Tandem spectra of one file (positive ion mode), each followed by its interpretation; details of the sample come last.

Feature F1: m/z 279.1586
>20%: [149.023 [C8H5O3+]	234.961]
5-20%: [57.071 [C4H9+]	84.961	150.028	216.954]
<5%: [239.093]
Result: C16H23O4+; most likely C16H22O4 as [M+H]+. No structure assigned. Confidence 1.00. RT 2.9 min.
Possible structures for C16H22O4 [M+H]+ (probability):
  Dibutyl phthalate, CCCCOC(=O)c1ccccc1C(=O)OCCCC 0.30
  Diisobutyl phthalate, CC(C)COC(=O)c1ccccc1C(=O)OCC(C)C 0.15
  MEHP, CCCCC(CC)COC(=O)c1ccccc1C(=O)O 0.03
  something else 0.52

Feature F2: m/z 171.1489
>20%: [72.045 [C3H6NO+]	89.071 [C3H9N2O+]	171.149 [precursor]]
5-20%: [55.056 [C4H7+]	83.086 [C6H11+]	88.954	109.103 [C8H13+]	128.020]
<5%: [97.009	129.022	130.009	130.018	148.020	153.092]
Result: C9H19N2O+; most likely C9H18N2O as [M+H]+. No structure assigned. Confidence 0.90. RT 3.1 min.
Possible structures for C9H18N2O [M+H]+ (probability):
  3-Cyclohexyl-1,1-dimethylurea, CN(C)C(=O)NC1CCCCC1 0.49
  something else 0.51

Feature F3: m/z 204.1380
>20%: [204.138 [precursor]]
5-20%: [71.062	87.045	105.072 [C8H9+]	189.115]
<5%: [50.945	72.082 [C4H10N+]	100.077 [C5H10NO+]	107.087 [C8H11+]	116.054	116.912	149.025	167.108	190.121]
Result: The ion is C13H18NO+. Confidence 0.96. RT 3.2 min.

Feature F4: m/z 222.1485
>20%: [204.138 [C13H18NO+]]
5-20%: [72.082 [C4H10N+]	105.070 [C8H9+]	113.964	131.974	141.959	159.969	189.115	205.142	222.149 [precursor]]
<5%: [87.045 [C4H7O2+]	90.978	149.026	204.112]
Result: The ion is C13H20NO2+. Confidence 0.99. RT 3.2 min.

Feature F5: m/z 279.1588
>20%: [149.023 [C8H5O3+]]
5-20%: [57.071 [C4H9+]	84.961	216.953	234.961	239.092]
<5%: [70.042	80.950	84.956	150.028]
Result: C16H23O4+; most likely C16H22O4 as [M+H]+. No structure assigned. Confidence 0.99. RT 3.3 min.
Possible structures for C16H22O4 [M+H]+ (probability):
  Dibutyl phthalate, CCCCOC(=O)c1ccccc1C(=O)OCCCC 0.30
  Diisobutyl phthalate, CC(C)COC(=O)c1ccccc1C(=O)OCC(C)C 0.15
  MEHP, CCCCC(CC)COC(=O)c1ccccc1C(=O)O 0.03
  something else 0.52

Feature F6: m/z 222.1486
>20%: [113.964	204.138 [C13H18NO+]]
5-20%: [72.082 [C4H10N+]	87.046 [C4H7O2+]	105.070 [C8H9+]	131.975	141.961	159.969	189.118	205.142	222.153]
<5%: [72.939	90.978	204.112]
Result: The ion is C13H20NO2+. Confidence 0.99. RT 3.4 min.

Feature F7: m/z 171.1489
>20%: [72.045 [C3H6NO+]	89.072 [C3H9N2O+]	171.149 [precursor]]
5-20%: [55.056 [C4H7+]	83.086 [C6H11+]	88.953	97.009	109.103 [C8H13+]	128.020	130.018	148.020	148.979]
<5%: [120.025	125.097 [C8H13O+]]
Result: C9H19N2O+; most likely C9H18N2O as [M+H]+. No structure assigned. Confidence 0.91. RT 3.5 min.
Possible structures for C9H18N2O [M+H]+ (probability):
  3-Cyclohexyl-1,1-dimethylurea, CN(C)C(=O)NC1CCCCC1 0.49
  something else 0.51

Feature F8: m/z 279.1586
>20%: [149.023 [C8H5O3+]]
5-20%: [57.071 [C4H9+]	84.961	150.028	216.952	234.965]
<5%: [72.002	82.109	92.117	139.831	165.853	239.090]
Result: C16H23O4+; most likely C16H22O4 as [M+H]+. No structure assigned. Class: Benzene and substituted derivatives. Confidence 1.00. RT 3.5 min.
Possible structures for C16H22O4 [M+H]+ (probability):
  Dibutyl phthalate, CCCCOC(=O)c1ccccc1C(=O)OCCCC 0.30
  Diisobutyl phthalate, CC(C)COC(=O)c1ccccc1C(=O)OCC(C)C 0.15
  MEHP, CCCCC(CC)COC(=O)c1ccccc1C(=O)O 0.03
  something else 0.52

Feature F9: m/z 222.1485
>20%: [113.964	159.969	204.138 [C13H18NO+]]
5-20%: [72.082 [C4H10N+]	87.045 [C4H7O2+]	105.070 [C8H9+]	131.974	141.959	149.025	189.115	205.142	222.149 [precursor]]
<5%: [90.949	97.970]
Result: The ion is C13H20NO2+. Confidence 0.94. RT 3.6 min.

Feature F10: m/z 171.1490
>20%: [72.045 [C3H6NO+]	89.071 [C3H9N2O+]	171.149 [precursor]]
5-20%: [55.056 [C4H7+]	83.086 [C6H11+]	88.953	97.009	109.103 [C8H13+]	128.020	130.018	148.020]
<5%: [95.050	125.097	148.978]
Result: C9H19N2O+; most likely C9H18N2O as [M+H]+. No structure assigned. Confidence 0.91. RT 3.6 min.
Possible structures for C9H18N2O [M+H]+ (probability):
  3-Cyclohexyl-1,1-dimethylurea, CN(C)C(=O)NC1CCCCC1 0.49
  something else 0.51

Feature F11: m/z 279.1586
>20%: [149.023 [C8H5O3+]]
5-20%: [57.071 [C4H9+]	84.961	216.953	234.965	239.092]
<5%: [105.897	150.028	155.008	208.194]
Result: C16H23O4+; most likely C16H22O4 as [M+H]+. No structure assigned. Confidence 1.00. RT 3.7 min.
Possible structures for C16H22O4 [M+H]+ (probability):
  Dibutyl phthalate, CCCCOC(=O)c1ccccc1C(=O)OCCCC 0.30
  Diisobutyl phthalate, CC(C)COC(=O)c1ccccc1C(=O)OCC(C)C 0.15
  MEHP, CCCCC(CC)COC(=O)c1ccccc1C(=O)O 0.03
  something else 0.52

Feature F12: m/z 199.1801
>20%: [74.097 [C4H12N+]	100.076 [C5H10NO+]	125.003	199.181 [precursor]]
5-20%: [83.087 [C6H11+]	90.978	106.994	128.952	146.963	158.005	176.016]
<5%: [55.936	95.087 [C7H11+]	121.102 [C9H13+]]
Result: C11H23N2O+; most likely C11H22N2O as [M+H]+. No structure assigned. Class: Organic carbonic acids and derivatives. Confidence 0.92. RT 3.7 min.
Possible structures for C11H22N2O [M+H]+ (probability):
  3-cyclohexyl-1,1-diethylurea, CCN(CC)C(=O)NC1CCCCC1 0.36
  something else 0.64

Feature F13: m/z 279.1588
>20%: [149.023 [C8H5O3+]	234.961]
5-20%: [57.071 [C4H9+]	84.961	150.028	216.954	239.093]
<5%: [61.080	79.025	90.965	98.986	181.213	199.236	236.090]
Result: C16H23O4+; most likely C16H22O4 as [M+H]+. No structure assigned. Class: Benzene and substituted derivatives. Confidence 0.99. RT 3.9 min.
Possible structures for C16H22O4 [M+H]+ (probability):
  Dibutyl phthalate, CCCCOC(=O)c1ccccc1C(=O)OCCCC 0.30
  Diisobutyl phthalate, CC(C)COC(=O)c1ccccc1C(=O)OCC(C)C 0.15
  MEHP, CCCCC(CC)COC(=O)c1ccccc1C(=O)O 0.03
  something else 0.52

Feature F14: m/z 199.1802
>20%: [74.097 [C4H12N+]	100.076 [C5H10NO+]	106.994	125.003	199.181 [precursor]]
5-20%: [72.046 [C3H6NO+]	90.978	105.035	121.103 [C9H13+]	128.952	146.963	158.005	176.014]
<5%: [158.155]
Result: C11H23N2O+; most likely C11H22N2O as [M+H]+. No structure assigned. Confidence 0.92. RT 3.9 min.
Possible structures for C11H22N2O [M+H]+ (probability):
  3-cyclohexyl-1,1-diethylurea, CCN(CC)C(=O)NC1CCCCC1 0.36
  something else 0.64

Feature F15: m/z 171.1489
>20%: [72.045 [C3H6NO+]	89.072 [C3H9N2O+]	171.149 [precursor]]
5-20%: [55.056 [C4H7+]	83.086 [C6H11+]	88.953	109.102 [C8H13+]	128.021	148.979]
<5%: [67.055	125.097 [C8H13O+]	130.018	148.020	153.092]
Result: C9H19N2O+; most likely C9H18N2O as [M+H]+. No structure assigned. Confidence 0.91. RT 4.0 min.
Possible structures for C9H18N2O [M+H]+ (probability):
  3-Cyclohexyl-1,1-dimethylurea, CN(C)C(=O)NC1CCCCC1 0.49
  something else 0.51

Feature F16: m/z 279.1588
>20%: [149.023 [C8H5O3+]	234.962]
5-20%: [57.071 [C4H9+]	84.961	150.029	216.954]
<5%: [51.914	84.956	93.106	115.926	206.970	239.091	260.913]
Result: C16H23O4+; most likely C16H22O4 as [M+H]+. No structure assigned. Confidence 0.98. RT 4.1 min.
Possible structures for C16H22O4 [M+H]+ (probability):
  Dibutyl phthalate, CCCCOC(=O)c1ccccc1C(=O)OCCCC 0.30
  Diisobutyl phthalate, CC(C)COC(=O)c1ccccc1C(=O)OCC(C)C 0.15
  MEHP, CCCCC(CC)COC(=O)c1ccccc1C(=O)O 0.03
  something else 0.52

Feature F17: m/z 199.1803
>20%: [74.097 [C4H12N+]	100.076 [C5H10NO+]	125.003	199.180 [precursor]]
5-20%: [55.936	83.087 [C6H11+]	90.978	106.993	128.953	135.947	146.964	158.005	176.015]
<5%: [123.082]
Result: C11H23N2O+; most likely C11H22N2O as [M+H]+. No structure assigned. Confidence 0.92. RT 4.1 min.
Possible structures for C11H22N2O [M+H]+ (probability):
  3-cyclohexyl-1,1-diethylurea, CCN(CC)C(=O)NC1CCCCC1 0.36
  something else 0.64

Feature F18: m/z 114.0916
>20%: [114.092 [precursor]]
5-20%: [69.071 [C5H9+]	71.030	72.081 [C4H10N+]	74.097	80.035	96.081 [C6H10N+]]
<5%: [55.055 [C4H7+]	57.035 [C3H5O+]	69.046	70.066 [C4H8N+]	79.055 [C6H7+]	83.087	102.125]
Result: C6H12NO+; most likely C6H11NO as [M+H]+. No structure assigned. Confidence 0.98. RT 4.1 min.
Possible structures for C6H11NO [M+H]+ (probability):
  Caprolactam, OC1=NCCCCC1 0.39
  azepan-4-one, O=C1CCCNCC1 0.03
  2-Acetylpyrrolidine, CC(=O)C1CCCN1 0.03
  something else 0.55

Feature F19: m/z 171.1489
>20%: [72.045 [C3H6NO+]	89.071 [C3H9N2O+]	171.149 [precursor]]
5-20%: [55.055 [C4H7+]	83.086 [C6H11+]	88.953	97.009	109.103 [C8H13+]	128.021	148.979]
<5%: [125.097 [C8H13O+]	130.009	130.018	148.020]
Result: C9H19N2O+; most likely C9H18N2O as [M+H]+. No structure assigned. Confidence 0.91. RT 4.1 min.
Possible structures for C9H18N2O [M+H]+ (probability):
  3-Cyclohexyl-1,1-dimethylurea, CN(C)C(=O)NC1CCCCC1 0.49
  something else 0.51

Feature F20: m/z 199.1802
>20%: [74.097 [C4H12N+]	100.076 [C5H10NO+]	125.003	199.184 [precursor]]
5-20%: [55.936	72.045 [C3H6NO+]	90.978	106.993	128.952	135.946	146.963	158.004	176.015]
<5%: [92.117]
Result: C11H23N2O+; most likely C11H22N2O as [M+H]+. No structure assigned. Confidence 0.92. RT 4.2 min.
Possible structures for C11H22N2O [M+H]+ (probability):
  3-cyclohexyl-1,1-diethylurea, CCN(CC)C(=O)NC1CCCCC1 0.36
  something else 0.64

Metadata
Source given for the study: Law enforcement seizures, Powder
This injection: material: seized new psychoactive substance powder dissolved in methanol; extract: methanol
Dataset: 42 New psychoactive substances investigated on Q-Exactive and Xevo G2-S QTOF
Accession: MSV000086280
